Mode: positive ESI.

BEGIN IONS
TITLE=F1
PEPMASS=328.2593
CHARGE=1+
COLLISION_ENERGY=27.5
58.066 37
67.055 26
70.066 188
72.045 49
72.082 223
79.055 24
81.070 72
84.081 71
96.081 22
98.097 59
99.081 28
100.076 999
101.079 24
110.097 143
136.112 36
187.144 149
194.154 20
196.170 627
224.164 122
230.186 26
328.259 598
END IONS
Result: Level 4: C17H33N3O3 | [M+H]+.
Annotated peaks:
  70.066 C4H8N+
  72.045 C3H6NO+
  72.082 C4H10N+
  81.070 C6H9+
  84.081 C5H10N+
  98.097 C6H12N+
  100.076 C5H10NO+
  110.097 C7H12N+
  187.144 C9H19N2O2+
  196.170 C12H22NO+
  224.164 C13H22NO2+
  328.259 C17H34N3O3+ precursor

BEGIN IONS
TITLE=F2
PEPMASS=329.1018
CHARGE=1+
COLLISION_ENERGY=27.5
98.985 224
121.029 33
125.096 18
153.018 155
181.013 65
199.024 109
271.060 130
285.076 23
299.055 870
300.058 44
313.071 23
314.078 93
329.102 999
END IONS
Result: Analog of 6-Demethoxytangeretin (COc1ccc(-c2cc(=O)c3c(OC)cc(OC)c(OC)c3o2)cc1); mass difference -14.0157, -CH2. So [M+H]+ of C18H16O6. Reads as one CH2 fewer (demethylated form or lower homolog). The link is tentative.
Annotated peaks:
  121.029 C7H5O2+
  153.018 C7H5O4+
  181.013 C8H5O5+
  199.024 C8H7O6+
  271.060 C15H11O5+ (C3H6O lost)
  285.076 C16H13O5+ (C2H4O lost)
  299.055 C16H11O6+ (C2H6 lost)
  313.071 C17H13O6+ (CH4 lost)
  314.078 C17H14O6+•
  329.102 C18H17O6+ precursor

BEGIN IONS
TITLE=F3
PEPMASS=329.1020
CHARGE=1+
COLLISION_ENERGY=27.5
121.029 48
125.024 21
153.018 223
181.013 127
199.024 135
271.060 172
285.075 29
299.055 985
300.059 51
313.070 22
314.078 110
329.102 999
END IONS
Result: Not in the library, but it fragments like 6-Demethoxytangeretin (COc1ccc(-c2cc(=O)c3c(OC)cc(OC)c(OC)c3o2)cc1) offset by -14.0157 = -CH2. Ion C18H17O6+, neutral C18H16O6. Probably one CH2 fewer (demethylated form or lower homolog); the site is not known.
Annotated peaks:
  121.029 C7H5O2+
  125.024 C6H5O3+
  153.018 C7H5O4+
  181.013 C8H5O5+
  199.024 C8H7O6+
  271.060 C15H11O5+ (C3H6O lost)
  299.055 C16H11O6+ (C2H6 lost)
  314.078 C17H14O6+•
  329.102 C18H17O6+ precursor

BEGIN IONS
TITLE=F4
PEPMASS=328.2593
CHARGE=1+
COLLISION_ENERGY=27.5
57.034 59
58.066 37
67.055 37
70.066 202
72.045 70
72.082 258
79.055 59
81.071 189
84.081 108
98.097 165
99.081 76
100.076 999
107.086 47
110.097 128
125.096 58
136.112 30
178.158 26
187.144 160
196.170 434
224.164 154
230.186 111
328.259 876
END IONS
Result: C17H34N3O3+ fits the precursor and fragments; [M+H]+ of C17H33N3O3. Structure not assigned.
Annotated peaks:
  57.034 C3H5O+
  70.066 C4H8N+
  72.045 C3H6NO+
  72.082 C4H10N+
  79.055 C6H7+
  81.071 C6H9+
  84.081 C5H10N+
  98.097 C6H12N+
  99.081 C6H11O+
  100.076 C5H10NO+
  107.086 C8H11+
  110.097 C7H12N+
  125.096 C8H13O+
  187.144 C9H19N2O2+
  196.170 C12H22NO+
  224.164 C13H22NO2+
  230.186 C11H24N3O2+ (C6H10O lost)
  328.259 C17H34N3O3+ precursor

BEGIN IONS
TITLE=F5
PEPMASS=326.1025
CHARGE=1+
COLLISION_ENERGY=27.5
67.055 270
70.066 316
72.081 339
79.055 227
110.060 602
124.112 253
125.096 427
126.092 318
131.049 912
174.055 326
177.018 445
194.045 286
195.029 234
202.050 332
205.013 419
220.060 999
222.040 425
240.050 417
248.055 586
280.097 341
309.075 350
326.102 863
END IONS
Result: Likely formula C18H15NO5 ([M+H]+, ion C18H16NO5+).
Annotated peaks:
  67.055 C5H7+
  70.066 C4H8N+
  79.055 C6H7+
  110.060 C6H8NO+
  131.049 C9H7O+
  174.055 C10H8NO2+
  177.018 C9H5O4+
  194.045 C9H8NO4+
  195.029 C9H7O5+
  202.050 C11H8NO3+
  220.060 C11H10NO4+
  222.040 C10H8NO5+
  248.055 C12H10NO5+ (C6H6 lost)
  280.097 C17H14NO3+ (CH2O2 lost)
  309.075 C18H13O5+ (NH3 lost)
  326.102 C18H16NO5+ precursor

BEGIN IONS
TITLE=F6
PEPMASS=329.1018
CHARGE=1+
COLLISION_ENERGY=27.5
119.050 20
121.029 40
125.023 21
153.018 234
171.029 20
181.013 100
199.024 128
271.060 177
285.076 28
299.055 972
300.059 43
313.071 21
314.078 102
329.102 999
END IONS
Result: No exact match. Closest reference: 6-Demethoxytangeretin, COc1ccc(-c2cc(=O)c3c(OC)cc(OC)c(OC)c3o2)cc1 ([M+H]+ 343.1176), shifted by -14.0157 (-CH2). Formula C18H16O6, [M+H]+. Most simply one CH2 fewer (demethylated form or lower homolog), position undetermined. The formula is firmer than the structure.
Annotated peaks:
  119.050 C8H7O+
  121.029 C7H5O2+
  125.023 C6H5O3+
  153.018 C7H5O4+
  171.029 C7H7O5+
  181.013 C8H5O5+
  199.024 C8H7O6+
  271.060 C15H11O5+ (C3H6O lost)
  285.076 C16H13O5+ (C2H4O lost)
  299.055 C16H11O6+ (C2H6 lost)
  313.071 C17H13O6+ (CH4 lost)
  314.078 C17H14O6+•
  329.102 C18H17O6+ precursor

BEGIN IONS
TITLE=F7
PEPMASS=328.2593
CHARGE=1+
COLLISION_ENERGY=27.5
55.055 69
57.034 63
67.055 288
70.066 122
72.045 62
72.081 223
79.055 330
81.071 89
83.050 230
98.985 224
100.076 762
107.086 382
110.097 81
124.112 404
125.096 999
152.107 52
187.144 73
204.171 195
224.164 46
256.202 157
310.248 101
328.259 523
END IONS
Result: Ion formula probably C17H34N3O3+.
Annotated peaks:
  55.055 C4H7+
  57.034 C3H5O+
  67.055 C5H7+
  70.066 C4H8N+
  72.045 C3H6NO+
  72.081 C4H10N+
  79.055 C6H7+
  81.071 C6H9+
  83.050 C5H7O+
  100.076 C5H10NO+
  107.086 C8H11+
  110.097 C7H12N+
  124.112 C8H14N+
  125.096 C8H13O+
  152.107 C9H14NO+
  187.144 C9H19N2O2+
  204.171 C9H22N3O2+
  224.164 C13H22NO2+
  256.202 C13H26N3O2+ (C4H8O lost)
  328.259 C17H34N3O3+ precursor

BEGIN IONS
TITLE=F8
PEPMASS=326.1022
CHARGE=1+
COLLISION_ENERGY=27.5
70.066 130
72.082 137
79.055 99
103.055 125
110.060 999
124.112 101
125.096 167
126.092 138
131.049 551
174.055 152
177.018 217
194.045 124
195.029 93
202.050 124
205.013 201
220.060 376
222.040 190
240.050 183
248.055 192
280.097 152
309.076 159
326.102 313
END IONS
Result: Likely formula C18H15NO5 ([M+H]+, ion C18H16NO5+).
Annotated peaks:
  70.066 C4H8N+
  79.055 C6H7+
  103.055 C8H7+
  110.060 C6H8NO+
  131.049 C9H7O+
  174.055 C10H8NO2+
  177.018 C9H5O4+
  194.045 C9H8NO4+
  195.029 C9H7O5+
  202.050 C11H8NO3+
  220.060 C11H10NO4+
  222.040 C10H8NO5+
  248.055 C12H10NO5+ (C6H6 lost)
  280.097 C17H14NO3+ (CH2O2 lost)
  309.076 C18H13O5+ (NH3 lost)
  326.102 C18H16NO5+ precursor

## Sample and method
Study organism: Scutellaria barbata
Acquired on: Q Exactive
Dataset: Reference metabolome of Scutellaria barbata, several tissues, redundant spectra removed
